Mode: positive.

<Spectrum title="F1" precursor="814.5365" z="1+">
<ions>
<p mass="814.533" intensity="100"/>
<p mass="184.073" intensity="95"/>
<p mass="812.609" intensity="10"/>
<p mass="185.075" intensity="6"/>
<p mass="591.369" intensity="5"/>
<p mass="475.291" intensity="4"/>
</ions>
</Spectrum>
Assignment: Composition C45H78NNaO8P+; not identified further. This ion alone may not settle the call. Retention 10.6 min.

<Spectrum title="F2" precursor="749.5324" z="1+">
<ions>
<p mass="577.520" intensity="100" ann="C37H69O4+"/>
<p mass="578.522" intensity="44"/>
<p mass="605.549" intensity="23" ann="C39H73O4+"/>
<p mass="606.557" intensity="12"/>
<p mass="265.252" intensity="12" ann="C18H33O+"/>
<p mass="579.528" intensity="9"/>
<p mass="389.253" intensity="7" ann="C20H37O7+"/>
<p mass="339.290" intensity="7" ann="C21H39O3+"/>
<p mass="239.239" intensity="5"/>
<p mass="679.463" intensity="5"/>
<p mass="575.504" intensity="5" ann="C37H67O4+"/>
<p mass="607.559" intensity="5"/>
<p mass="447.294" intensity="4"/>
<p mass="563.379" intensity="4"/>
</ions>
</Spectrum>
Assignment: C40H78O10P+; most likely C40H77O10P as [M+H]+. No structure assigned. Retention 10.0 min.

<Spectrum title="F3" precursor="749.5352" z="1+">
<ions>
<p mass="577.519" intensity="100" ann="C37H69O4+"/>
<p mass="578.523" intensity="43"/>
<p mass="605.549" intensity="24" ann="C39H73O4+"/>
<p mass="606.554" intensity="12"/>
<p mass="579.525" intensity="12"/>
<p mass="339.291" intensity="9" ann="C21H39O3+"/>
<p mass="313.273" intensity="8" ann="C19H37O3+"/>
<p mass="575.505" intensity="6" ann="C37H67O4+"/>
<p mass="265.251" intensity="5"/>
</ions>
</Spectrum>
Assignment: C40H78O10P+; most likely C40H77O10P as [M+H]+. No structure assigned. Retention 10.2 min.

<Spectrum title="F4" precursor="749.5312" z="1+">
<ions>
<p mass="577.520" intensity="100" ann="C37H69O4+"/>
<p mass="578.523" intensity="44"/>
<p mass="605.551" intensity="27" ann="C39H73O4+"/>
<p mass="579.529" intensity="15"/>
<p mass="606.553" intensity="13"/>
<p mass="339.287" intensity="8"/>
<p mass="265.253" intensity="7" ann="C18H33O+"/>
<p mass="313.278" intensity="5"/>
<p mass="447.293" intensity="4"/>
<p mass="239.237" intensity="4" ann="C16H31O+"/>
<p mass="109.102" intensity="4" ann="C8H13+"/>
</ions>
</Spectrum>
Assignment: C40H78O10P+; most likely C40H77O10P as [M+H]+. No structure assigned. Retention 9.9 min.

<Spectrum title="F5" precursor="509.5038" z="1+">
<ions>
<p mass="254.249" intensity="100" ann="C16H32NO+"/>
<p mass="282.280" intensity="88" ann="C18H36NO+"/>
<p mass="283.283" intensity="28"/>
<p mass="255.249" intensity="18"/>
<p mass="299.303" intensity="15"/>
<p mass="226.217" intensity="13" ann="C14H28NO+"/>
<p mass="507.324" intensity="12"/>
<p mass="271.275" intensity="11" ann="C16H35N2O+"/>
<p mass="281.296" intensity="10" ann="C18H37N2+"/>
<p mass="253.263" intensity="10" ann="C16H33N2+"/>
<p mass="506.568" intensity="6"/>
<p mass="310.317" intensity="6"/>
<p mass="509.510" intensity="6" ann="C32H65N2O2+ (precursor)"/>
</ions>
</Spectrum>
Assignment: C32H65N2O2+; most likely C32H64N2O2 as [M+H]+. No structure assigned. Retention 11.2 min.
Structure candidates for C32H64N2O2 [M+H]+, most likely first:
  N-[2-(tetradecanoylamino)ethyl]hexadecanamide, CCCCCCCCCCCCCCCC(=O)NCCNC(=O)CCCCCCCCCCCCC 50%
  something else 50%

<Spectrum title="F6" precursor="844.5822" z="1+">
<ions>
<p mass="844.582" intensity="100" ann="C49H83NO8P+ (precursor)"/>
<p mass="184.073" intensity="5" ann="C5H15NO4P+"/>
<p mass="621.427" intensity="4" ann="C36H62O6P+"/>
<p mass="679.457" intensity="2"/>
<p mass="117.089" intensity="2"/>
<p mass="389.260" intensity="2"/>
<p mass="186.124" intensity="2"/>
<p mass="659.595" intensity="2" ann="C43H79O4+"/>
<p mass="577.514" intensity="2"/>
<p mass="447.291" intensity="1" ann="C30H39O3+"/>
<p mass="505.338" intensity="1"/>
<p mass="185.075" intensity="1"/>
<p mass="737.479" intensity="1"/>
</ions>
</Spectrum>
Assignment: Formula only (level 4): ion C49H83NO8P+; adduct uncertain. Retention 10.6 min.

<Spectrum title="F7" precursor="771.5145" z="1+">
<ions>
<p mass="195.003" intensity="100" ann="C3H9NaO6P+"/>
<p mass="631.569" intensity="44"/>
<p mass="771.516" intensity="24" ann="C40H77NaO10P+ (precursor)"/>
<p mass="577.521" intensity="18" ann="C37H69O4+"/>
<p mass="632.568" intensity="17"/>
<p mass="603.536" intensity="14"/>
<p mass="578.527" intensity="7"/>
<p mass="604.544" intensity="7"/>
<p mass="633.580" intensity="6"/>
<p mass="184.076" intensity="6"/>
<p mass="599.507" intensity="5"/>
<p mass="265.250" intensity="4" ann="C16H34NaO+"/>
</ions>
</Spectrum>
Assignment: C40H77NaO10P+; most likely C40H77O10P as [M+Na]+. No structure assigned. Retention 10.4 min.

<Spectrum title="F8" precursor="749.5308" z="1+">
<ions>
<p mass="577.519" intensity="100" ann="C37H69O4+"/>
<p mass="578.522" intensity="49"/>
<p mass="605.550" intensity="21" ann="C39H73O4+"/>
<p mass="579.525" intensity="13"/>
<p mass="606.554" intensity="13"/>
<p mass="265.254" intensity="8"/>
<p mass="313.274" intensity="8" ann="C19H37O3+"/>
<p mass="239.236" intensity="8" ann="C16H31O+"/>
<p mass="339.290" intensity="8" ann="C21H39O3+"/>
<p mass="575.508" intensity="6"/>
</ions>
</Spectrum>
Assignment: C40H78O10P+; most likely C40H77O10P as [M+H]+. No structure assigned. Retention 10.2 min.

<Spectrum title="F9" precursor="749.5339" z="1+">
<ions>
<p mass="577.520" intensity="100" ann="C37H69O4+"/>
<p mass="578.523" intensity="34"/>
<p mass="605.550" intensity="20" ann="C39H73O4+"/>
<p mass="606.555" intensity="13"/>
<p mass="265.254" intensity="7" ann="C18H33O+"/>
<p mass="579.526" intensity="7"/>
<p mass="339.292" intensity="6"/>
<p mass="239.239" intensity="6"/>
<p mass="313.274" intensity="5" ann="C19H37O3+"/>
</ions>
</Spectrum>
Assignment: C40H78O10P+; most likely C40H77O10P as [M+H]+. No structure assigned. Retention 9.1 min.

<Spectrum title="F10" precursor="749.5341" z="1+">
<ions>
<p mass="577.518" intensity="100" ann="C37H69O4+"/>
<p mass="578.523" intensity="43"/>
<p mass="605.552" intensity="26" ann="C39H73O4+"/>
<p mass="606.552" intensity="15"/>
<p mass="265.252" intensity="9" ann="C18H33O+"/>
<p mass="579.527" intensity="8"/>
<p mass="339.290" intensity="7" ann="C21H39O3+"/>
<p mass="95.086" intensity="5" ann="C7H11+"/>
<p mass="313.274" intensity="5" ann="C19H37O3+"/>
<p mass="239.236" intensity="4"/>
</ions>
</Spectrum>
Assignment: C40H78O10P+; most likely C40H77O10P as [M+H]+. No structure assigned. Retention 9.6 min.

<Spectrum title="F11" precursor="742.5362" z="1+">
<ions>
<p mass="601.520" intensity="100" ann="C39H69O4+"/>
<p mass="605.552" intensity="61" ann="C39H73O4+"/>
<p mass="602.523" intensity="46"/>
<p mass="603.531" intensity="35"/>
<p mass="606.551" intensity="20"/>
<p mass="195.003" intensity="15"/>
<p mass="306.283" intensity="15"/>
<p mass="599.506" intensity="12" ann="C39H67O4+"/>
<p mass="339.288" intensity="10" ann="C21H39O3+"/>
<p mass="551.506" intensity="10"/>
<p mass="575.499" intensity="9"/>
<p mass="604.534" intensity="7"/>
<p mass="263.234" intensity="5"/>
<p mass="308.291" intensity="5"/>
</ions>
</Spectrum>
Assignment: Lipid: PE 36:3 (C41H76NO8P, [M+H]+). Only the total of carbons and double bonds is known. Retention 9.4 min.

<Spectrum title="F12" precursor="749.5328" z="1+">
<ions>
<p mass="577.518" intensity="100" ann="C37H69O4+"/>
<p mass="578.523" intensity="39"/>
<p mass="605.551" intensity="24" ann="C39H73O4+"/>
<p mass="606.555" intensity="11"/>
<p mass="579.529" intensity="10"/>
<p mass="265.254" intensity="9" ann="C18H33O+"/>
<p mass="339.290" intensity="7" ann="C21H39O3+"/>
<p mass="239.239" intensity="5"/>
<p mass="313.275" intensity="5" ann="C19H37O3+"/>
<p mass="109.101" intensity="4" ann="C8H13+"/>
</ions>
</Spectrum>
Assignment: C40H78O10P+; most likely C40H77O10P as [M+H]+. No structure assigned. Retention 9.1 min.

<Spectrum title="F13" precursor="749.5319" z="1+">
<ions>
<p mass="577.520" intensity="100" ann="C37H69O4+"/>
<p mass="578.524" intensity="44"/>
<p mass="605.552" intensity="28" ann="C39H73O4+"/>
<p mass="606.555" intensity="14"/>
<p mass="579.525" intensity="9"/>
<p mass="313.275" intensity="7" ann="C19H37O3+"/>
<p mass="339.291" intensity="7"/>
<p mass="239.240" intensity="7"/>
<p mass="265.253" intensity="6" ann="C18H33O+"/>
</ions>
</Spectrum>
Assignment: C40H78O10P+; most likely C40H77O10P as [M+H]+. No structure assigned. Retention 9.7 min.

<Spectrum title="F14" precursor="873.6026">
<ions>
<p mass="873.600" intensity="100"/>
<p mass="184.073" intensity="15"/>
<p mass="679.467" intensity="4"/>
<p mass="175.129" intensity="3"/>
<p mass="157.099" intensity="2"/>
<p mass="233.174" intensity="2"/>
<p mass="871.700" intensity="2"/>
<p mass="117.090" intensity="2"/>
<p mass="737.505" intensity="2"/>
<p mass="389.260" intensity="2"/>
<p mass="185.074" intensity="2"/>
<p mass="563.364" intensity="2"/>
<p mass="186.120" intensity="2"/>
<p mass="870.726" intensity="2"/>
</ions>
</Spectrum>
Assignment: No confident match or formula. Retention 10.8 min.

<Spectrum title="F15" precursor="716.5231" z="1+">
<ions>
<p mass="575.504" intensity="100" ann="C37H67O4+"/>
<p mass="576.509" intensity="44"/>
<p mass="577.518" intensity="21" ann="C37H69O4+"/>
<p mass="306.279" intensity="9" ann="C20H36NO+"/>
<p mass="263.238" intensity="6" ann="C18H31O+"/>
<p mass="578.514" intensity="5"/>
</ions>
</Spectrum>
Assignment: PE 34:2, C39H74NO8P, [M+H]+; phosphatidylethanolamine by its class-specific fragments. Retention 9.2 min.

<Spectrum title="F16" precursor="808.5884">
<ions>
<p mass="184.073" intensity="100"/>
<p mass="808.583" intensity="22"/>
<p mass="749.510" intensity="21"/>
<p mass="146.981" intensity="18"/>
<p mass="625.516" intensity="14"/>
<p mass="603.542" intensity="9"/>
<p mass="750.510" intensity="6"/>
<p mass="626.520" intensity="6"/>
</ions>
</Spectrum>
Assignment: Unknown. Retention 8.6 min.

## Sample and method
Acquired on: maXis
Method: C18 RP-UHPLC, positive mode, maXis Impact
Run type: blank
Data set: GFOP - Food - Plate11 grain nut
Repository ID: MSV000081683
